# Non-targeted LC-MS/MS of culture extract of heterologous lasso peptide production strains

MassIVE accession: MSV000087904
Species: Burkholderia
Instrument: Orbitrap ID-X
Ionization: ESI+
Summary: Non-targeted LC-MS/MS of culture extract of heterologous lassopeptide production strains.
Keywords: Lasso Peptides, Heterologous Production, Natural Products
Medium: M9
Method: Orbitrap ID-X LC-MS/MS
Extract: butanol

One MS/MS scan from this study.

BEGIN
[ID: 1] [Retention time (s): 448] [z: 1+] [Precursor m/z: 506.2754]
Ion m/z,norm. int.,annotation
98.0601,69,C5H8NO+
99.0441,14,C5H7O2+
110.0965,19,C7H12N+
128.1071,26,C7H14NO+
145.1014,15,C11H13+
154.0864,51,C8H12NO2+
159.1172,9,C12H15+
180.1387,10,C11H18NO+
208.1335,20,C12H18NO2+
268.1545,18,C14H22NO4+
318.2066,100,C19H28NO3+
410.2324,18,C25H32NO4+
428.2433,22,C25H34NO5+
446.2535,28,C25H36NO6+
END
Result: C27H40NO8+; most likely C27H39NO8 as [M+H]+. No structure assigned.
